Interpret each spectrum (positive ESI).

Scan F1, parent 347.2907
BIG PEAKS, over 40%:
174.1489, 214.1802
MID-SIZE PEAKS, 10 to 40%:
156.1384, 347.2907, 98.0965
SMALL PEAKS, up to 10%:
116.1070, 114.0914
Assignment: Composition C18H39N2O4+; not identified further. Elutes at 7.0 min.
Annotated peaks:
  98.0965: C6H12N+
  116.1070: C6H14NO+
  156.1384: C9H18NO+
  174.1489: C9H20NO2+
  214.1802: C12H24NO2+
  347.2907: C18H39N2O4+ precursor

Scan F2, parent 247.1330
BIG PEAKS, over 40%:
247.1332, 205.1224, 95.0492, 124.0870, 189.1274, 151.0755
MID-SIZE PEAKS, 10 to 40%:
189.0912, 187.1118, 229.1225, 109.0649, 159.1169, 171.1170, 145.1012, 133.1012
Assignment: Composition C15H19O3+; not identified further. Elutes at 7.0 min.
Annotated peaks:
  95.0492: C6H7O+
  109.0649: C7H9O+
  133.1012: C10H13+
  145.1012: C11H13+
  151.0755: C9H11O2+ (C6H8O lost)
  159.1169: C12H15+ (C3H4O3 lost)
  171.1170: C13H15+ (C2H4O3 lost)
  187.1118: C13H15O+ (C2H4O2 lost)
  189.0912: C12H13O2+ (C3H6O lost)
  189.1274: C13H17O+ (C2H2O2 lost)
  205.1224: C13H17O2+ (C2H2O lost)
  229.1225: C15H17O2+ (H2O lost)
  247.1332: C15H19O3+ precursor

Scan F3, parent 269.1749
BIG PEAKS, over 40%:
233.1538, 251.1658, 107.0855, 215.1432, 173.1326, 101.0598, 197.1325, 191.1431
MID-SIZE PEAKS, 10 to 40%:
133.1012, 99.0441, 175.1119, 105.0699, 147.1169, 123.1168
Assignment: Composition C15H25O4+; not identified further. Elutes at 7.1 min.
Annotated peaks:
  99.0441: C5H7O2+
  101.0598: C5H9O2+
  105.0699: C8H9+
  107.0855: C8H11+
  123.1168: C9H15+
  133.1012: C10H13+
  147.1169: C11H15+
  173.1326: C13H17+ (C2H8O4 lost)
  175.1119: C12H15O+ (C3H10O3 lost)
  191.1431: C13H19O+ (C2H6O3 lost)
  197.1325: C15H17+ (H8O4 lost)
  215.1432: C15H19O+ (3 H2O lost)
  233.1538: C15H21O2+ (2 H2O lost)

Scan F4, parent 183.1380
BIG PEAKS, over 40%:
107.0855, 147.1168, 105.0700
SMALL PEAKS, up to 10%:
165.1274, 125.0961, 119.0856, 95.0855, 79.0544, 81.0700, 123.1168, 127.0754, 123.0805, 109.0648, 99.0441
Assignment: C11H19O2+; most likely C11H18O2 as [M+H]+. No structure assigned. Elutes at 7.1 min.
Annotated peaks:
  79.0544: C6H7+
  81.0700: C6H9+
  95.0855: C7H11+ (C4H8O2 lost)
  105.0700: C8H9+ (C3H10O2 lost)
  107.0855: C8H11+ (C3H8O2 lost)
  119.0856: C9H11+ (C2H8O2 lost)
  125.0961: C8H13O+ (C3H6O lost)
  147.1168: C11H15+ (2 H2O lost)
  165.1274: C11H17O+ (H2O lost)

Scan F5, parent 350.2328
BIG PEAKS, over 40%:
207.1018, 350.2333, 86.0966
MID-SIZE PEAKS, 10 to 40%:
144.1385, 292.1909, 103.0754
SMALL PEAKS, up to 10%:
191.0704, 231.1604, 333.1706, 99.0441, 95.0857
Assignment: Composition C20H32NO4+; not identified further. Elutes at 7.1 min.
Annotated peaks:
  86.0966: C5H12N+
  103.0754: C5H11O2+
  144.1385: C8H18NO+
  191.0704: C11H11O3+
  207.1018: C12H15O3+
  292.1909: C17H26NO3+ (C3H6O lost)
  350.2333: C20H32NO4+ precursor

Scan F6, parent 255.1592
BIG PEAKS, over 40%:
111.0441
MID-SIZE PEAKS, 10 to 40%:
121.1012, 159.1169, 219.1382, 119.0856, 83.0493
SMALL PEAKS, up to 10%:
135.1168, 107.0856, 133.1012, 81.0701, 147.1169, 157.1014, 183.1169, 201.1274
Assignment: C14H23O4+; most likely C14H22O4 as [M+H]+. No structure assigned. Elutes at 7.1 min.
Annotated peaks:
  81.0701: C6H9+
  83.0493: C5H7O+
  107.0856: C8H11+
  111.0441: C6H7O2+
  119.0856: C9H11+
  133.1012: C10H13+
  135.1168: C10H15+
  147.1169: C11H15+
  157.1014: C12H13+ (C2H10O4 lost)
  159.1169: C12H15+ (C2H8O4 lost)
  183.1169: C14H15+ (H8O4 lost)
  201.1274: C14H17O+ (3 H2O lost)
  219.1382: C14H19O2+ (2 H2O lost)

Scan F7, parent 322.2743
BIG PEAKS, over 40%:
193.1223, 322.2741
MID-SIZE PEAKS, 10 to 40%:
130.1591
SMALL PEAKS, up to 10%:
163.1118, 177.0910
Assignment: C20H36NO2+; most likely C20H35NO2 as [M+H]+. No structure assigned. Elutes at 7.1 min.
Annotated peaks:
  130.1591: C8H20N+
  193.1223: C12H17O2+
  322.2741: C20H36NO2+ precursor

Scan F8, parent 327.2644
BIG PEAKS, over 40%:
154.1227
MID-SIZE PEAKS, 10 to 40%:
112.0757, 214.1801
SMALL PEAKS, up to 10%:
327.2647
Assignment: Composition C18H35N2O3+; not identified further. Elutes at 7.1 min.
Annotated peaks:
  112.0757: C6H10NO+
  154.1227: C9H16NO+
  214.1801: C12H24NO2+
  327.2647: C18H35N2O3+ precursor

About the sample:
Source given for the study: environmental samples
Instrument: Q Exactive
Study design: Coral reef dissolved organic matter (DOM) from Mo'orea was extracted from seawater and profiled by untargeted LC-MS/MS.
Material: seawater DOM (PPL extract)
Method: Q Exactive LC-MS/MS, PPL extract
Setting: coral reef, Mo'orea
Dataset: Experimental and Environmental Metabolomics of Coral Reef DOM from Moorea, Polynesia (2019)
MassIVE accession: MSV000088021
